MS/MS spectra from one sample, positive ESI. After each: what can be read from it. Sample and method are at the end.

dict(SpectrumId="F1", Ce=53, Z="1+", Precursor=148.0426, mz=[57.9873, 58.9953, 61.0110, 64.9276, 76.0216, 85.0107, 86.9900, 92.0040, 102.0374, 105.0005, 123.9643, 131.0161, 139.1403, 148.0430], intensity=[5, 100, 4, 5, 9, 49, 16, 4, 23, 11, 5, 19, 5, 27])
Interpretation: Ion formula C5H10NO2S+; adduct and structure open. Likely class: Carboxylic acids and derivatives. Estimated probability 1.00. It comes off at 5.8 min.
Assigned peaks: m/z 148.0430 C5H10NO2S+ precursor; m/z 131.0161 C5H7O2S+ (NH3 lost); m/z 105.0005 C3H5O2S+ (C2H5N lost); m/z 102.0374 C4H8NS+ (CH2O2 lost); m/z 86.9900 C3H3OS+ (C2H7NO lost); m/z 85.0107 C4H5S+ (CH5NO2 lost); m/z 76.0216 C2H6NS+ (C3H4O2 lost); m/z 61.0110 C2H5S+ (C3H5NO2 lost); m/z 58.9953 C2H3S+ (C3H7NO2 lost)

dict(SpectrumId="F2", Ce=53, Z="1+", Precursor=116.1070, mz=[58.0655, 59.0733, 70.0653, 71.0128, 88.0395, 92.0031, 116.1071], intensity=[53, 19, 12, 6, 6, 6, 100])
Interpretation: Ion formula C6H14NO+; adduct and structure open. Estimated probability 1.00. It comes off at 5.9 min.
Candidates for C6H14NO [M]+, with the chance of each: Acetonyltrimethylammonium, CC(=O)C[N+](C)(C)C: 19%; 2-methoxyethenyl(trimethyl)azanium, COC=C[N+](C)(C)C: 4%; trimethyl(prop-2-enoxy)azanium, C=CCO[N+](C)(C)C: 3%; not listed: 74%
Assigned peaks: m/z 116.1071 C6H14NO+ precursor; m/z 70.0653 C4H8N+ (C2H6O lost); m/z 58.0655 C3H8N+ (C3H6O lost)

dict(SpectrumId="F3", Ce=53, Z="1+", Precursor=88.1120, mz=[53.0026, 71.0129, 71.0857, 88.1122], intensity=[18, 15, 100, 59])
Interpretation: Ion formula C5H14N+; adduct and structure open. Likely class: Organonitrogen compounds. Estimated probability 0.93. It comes off at 5.9 min.
Assigned peaks: m/z 88.1122 C5H14N+ precursor; m/z 71.0857 C5H11+ (NH3 lost)

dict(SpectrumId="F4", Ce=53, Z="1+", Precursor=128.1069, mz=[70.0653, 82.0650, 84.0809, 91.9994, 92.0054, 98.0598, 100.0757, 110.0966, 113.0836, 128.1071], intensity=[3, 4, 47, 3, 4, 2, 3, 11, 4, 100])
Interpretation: Ion formula C7H14NO+; adduct and structure open. Estimated probability 0.99. It comes off at 5.9 min.
Assigned peaks: m/z 128.1071 C7H14NO+ precursor; m/z 110.0966 C7H12N+ (H2O lost); m/z 100.0757 C5H10NO+ (C2H4 lost); m/z 98.0598 C5H8NO+ (C2H6 lost); m/z 84.0809 C5H10N+ (C2H4O lost); m/z 82.0650 C5H8N+ (C2H6O lost); m/z 70.0653 C4H8N+ (C3H6O lost)

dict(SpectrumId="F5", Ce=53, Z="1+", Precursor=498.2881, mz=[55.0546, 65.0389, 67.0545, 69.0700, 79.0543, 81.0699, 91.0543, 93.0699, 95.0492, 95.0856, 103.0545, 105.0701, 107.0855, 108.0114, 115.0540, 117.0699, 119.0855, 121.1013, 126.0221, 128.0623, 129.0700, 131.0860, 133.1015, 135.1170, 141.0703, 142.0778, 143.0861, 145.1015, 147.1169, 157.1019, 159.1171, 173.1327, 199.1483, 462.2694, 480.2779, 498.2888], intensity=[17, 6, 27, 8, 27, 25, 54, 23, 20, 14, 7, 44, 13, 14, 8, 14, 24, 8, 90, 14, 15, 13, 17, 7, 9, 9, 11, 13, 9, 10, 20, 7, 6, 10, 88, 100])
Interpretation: Ion formula C26H44NO6S+; adduct and structure open. Likely class: Steroids and steroid derivatives. Estimated probability 1.00. It comes off at 6.0 min.
Assigned peaks: m/z 498.2888 C26H44NO6S+ precursor; m/z 480.2779 C26H42NO5S+ (H2O lost); m/z 199.1483 C15H19+; m/z 173.1327 C13H17+; m/z 159.1171 C12H15+; m/z 157.1019 C12H13+; m/z 147.1169 C11H15+; m/z 145.1015 C11H13+; m/z 143.0861 C11H11+; m/z 142.0778 C11H10+•; m/z 141.0703 C11H9+; m/z 135.1170 C10H15+; m/z 133.1015 C10H13+; m/z 131.0860 C10H11+; m/z 129.0700 C10H9+; m/z 128.0623 C10H8+•; m/z 126.0221 C2H8NO3S+; m/z 121.1013 C9H13+; m/z 119.0855 C9H11+; m/z 117.0699 C9H9+; m/z 115.0540 C9H7+; m/z 108.0114 C2H6NO2S+; m/z 107.0855 C8H11+; m/z 105.0701 C8H9+; m/z 103.0545 C8H7+; m/z 95.0856 C7H11+; m/z 95.0492 C6H7O+; m/z 93.0699 C7H9+; m/z 91.0543 C7H7+; m/z 81.0699 C6H9+; m/z 79.0543 C6H7+; m/z 69.0700 C5H9+; m/z 67.0545 C5H7+; m/z 65.0389 C5H5+; m/z 55.0546 C4H7+

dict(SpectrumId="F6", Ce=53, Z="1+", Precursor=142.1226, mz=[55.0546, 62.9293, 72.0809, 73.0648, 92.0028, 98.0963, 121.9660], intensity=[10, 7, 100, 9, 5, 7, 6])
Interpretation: Ion formula C8H16NO+; adduct and structure open. Estimated probability 0.99. It comes off at 6.1 min.
Assigned peaks: m/z 98.0963 C6H12N+ (C2H4O lost); m/z 73.0648 C4H9O+ (C4H7N lost); m/z 72.0809 C4H10N+ (C4H6O lost); m/z 55.0546 C4H7+ (C4H9NO lost)

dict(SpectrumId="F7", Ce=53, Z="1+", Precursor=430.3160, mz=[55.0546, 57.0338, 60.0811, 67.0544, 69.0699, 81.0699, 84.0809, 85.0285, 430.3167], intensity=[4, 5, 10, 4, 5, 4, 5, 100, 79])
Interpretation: Fragments are those of a acylcarnitine. Mass fits CAR 16:1;O2, C23H43NO6, as [M+H]+. It comes off at 6.2 min.
Assigned peaks: m/z 430.3167 C23H44NO6+ precursor; m/z 85.0285 C4H5O2+; m/z 84.0809 C5H10N+; m/z 81.0699 C6H9+; m/z 69.0699 C5H9+; m/z 67.0544 C5H7+; m/z 60.0811 C3H10N+; m/z 57.0338 C3H5O+; m/z 55.0546 C4H7+

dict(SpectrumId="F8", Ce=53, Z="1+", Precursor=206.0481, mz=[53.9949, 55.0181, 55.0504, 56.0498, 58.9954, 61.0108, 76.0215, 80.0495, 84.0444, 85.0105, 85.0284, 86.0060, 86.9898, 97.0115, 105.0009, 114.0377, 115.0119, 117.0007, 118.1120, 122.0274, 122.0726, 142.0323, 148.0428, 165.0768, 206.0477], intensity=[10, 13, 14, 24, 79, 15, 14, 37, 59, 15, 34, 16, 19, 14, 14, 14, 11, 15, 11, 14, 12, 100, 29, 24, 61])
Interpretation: Ion formula C7H12NO4S+; adduct and structure open. Likely class: Carboxylic acids and derivatives. Estimated probability 1.00. It comes off at 6.2 min.
Assigned peaks: m/z 206.0477 C7H12NO4S+ precursor; m/z 148.0428 C5H10NO2S+ (C2H2O2 lost); m/z 142.0323 C6H8NOS+ (CH2O2 + H2O lost); m/z 122.0274 C3H8NO2S+ (C4H4O2 lost); m/z 117.0007 C4H5O2S+ (C3H7NO2 lost); m/z 114.0377 C5H8NS+ (C2H4O4 lost); m/z 105.0009 C3H5O2S+; m/z 97.0115 C5H5S+; m/z 86.9898 C3H3OS+; m/z 86.0060 C3H4NS+; m/z 85.0284 C4H5O2+; m/z 85.0105 C4H5S+; m/z 84.0444 C4H6NO+; m/z 80.0495 C5H6N+; m/z 76.0215 C2H6NS+; m/z 61.0108 C2H5S+; m/z 58.9954 C2H3S+; m/z 56.0498 C3H6N+; m/z 55.0181 C3H3O+

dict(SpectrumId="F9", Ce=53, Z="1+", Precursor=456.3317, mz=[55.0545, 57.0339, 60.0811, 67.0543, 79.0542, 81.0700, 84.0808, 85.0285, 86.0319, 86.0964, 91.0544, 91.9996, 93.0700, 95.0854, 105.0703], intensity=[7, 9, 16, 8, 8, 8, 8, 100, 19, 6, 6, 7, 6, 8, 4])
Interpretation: [M+H]+ of CAR 18:2;O2, C25H45NO6 (rule-based lipid annotation). It comes off at 6.3 min.
Assigned peaks: m/z 105.0703 C8H9+; m/z 95.0854 C7H11+; m/z 93.0700 C7H9+; m/z 91.0544 C7H7+; m/z 86.0964 C5H12N+; m/z 85.0285 C4H5O2+; m/z 84.0808 C5H10N+; m/z 81.0700 C6H9+; m/z 79.0542 C6H7+; m/z 67.0543 C5H7+; m/z 60.0811 C3H10N+; m/z 57.0339 C3H5O+; m/z 55.0545 C4H7+

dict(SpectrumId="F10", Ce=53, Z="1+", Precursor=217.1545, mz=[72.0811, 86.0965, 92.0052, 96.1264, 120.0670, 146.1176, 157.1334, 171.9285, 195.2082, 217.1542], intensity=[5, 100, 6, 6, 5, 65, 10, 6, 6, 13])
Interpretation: C10H21N2O3+; most likely C10H20N2O3 as [M+H]+. No structure assigned. Likely class: Carboxylic acids and derivatives. Estimated probability 0.98. It comes off at 6.3 min.
Assigned peaks: m/z 217.1542 C10H21N2O3+ precursor; m/z 157.1334 C8H17N2O+ (C2H4O2 lost); m/z 146.1176 C7H16NO2+ (C3H5NO lost); m/z 86.0965 C5H12N+; m/z 72.0811 C4H10N+

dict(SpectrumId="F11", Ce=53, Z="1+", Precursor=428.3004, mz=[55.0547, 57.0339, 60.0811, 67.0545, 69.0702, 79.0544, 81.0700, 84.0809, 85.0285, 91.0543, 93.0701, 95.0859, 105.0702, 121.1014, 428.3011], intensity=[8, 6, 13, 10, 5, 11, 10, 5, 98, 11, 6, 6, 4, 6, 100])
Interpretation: [M+H]+ of CAR 16:2;O2, C23H41NO6 (rule-based lipid annotation). It comes off at 6.4 min.
Assigned peaks: m/z 428.3011 C23H42NO6+ precursor; m/z 121.1014 C9H13+; m/z 105.0702 C8H9+; m/z 95.0859 C7H11+; m/z 93.0701 C7H9+; m/z 91.0543 C7H7+; m/z 85.0285 C4H5O2+; m/z 84.0809 C5H10N+; m/z 81.0700 C6H9+; m/z 79.0544 C6H7+; m/z 69.0702 C5H9+; m/z 67.0545 C5H7+; m/z 60.0811 C3H10N+; m/z 57.0339 C3H5O+; m/z 55.0547 C4H7+

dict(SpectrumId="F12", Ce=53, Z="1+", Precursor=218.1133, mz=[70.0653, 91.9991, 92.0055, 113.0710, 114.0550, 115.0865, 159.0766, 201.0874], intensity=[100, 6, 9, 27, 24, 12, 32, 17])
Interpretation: [M+H]+, C8H15N3O4, CC(=O)NC(CCCNC(N)=O)C(=O)O, Acetylcitrulline [level 2]. Compound class: Organic acids and derivatives > Carboxylic acids and derivatives. It comes off at 6.4 min.
Assigned peaks: m/z 201.0874 C8H13N2O4+ (NH3 lost); m/z 159.0766 C6H11N2O3+ (piece *C(CCCNC(N)=O)C(=O)O); m/z 115.0865 C5H11N2O+; m/z 114.0550 C5H8NO2+; m/z 113.0710 C5H9N2O+; m/z 70.0653 C4H8N+

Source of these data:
Sample origin: Mus musculus
Instrument: Thermo Q Exactive Orbitrap
Treatment: vehicle (saline)
Time: 4 h after injection
Material: duodenum intestinal content
Run details: treatment group: Vehicle; sample source: Intestinal content; chromatography: HILIC; Merck SeQuant ZIC-HILIC (150 x 2.1 mm, 5 µm)
Title: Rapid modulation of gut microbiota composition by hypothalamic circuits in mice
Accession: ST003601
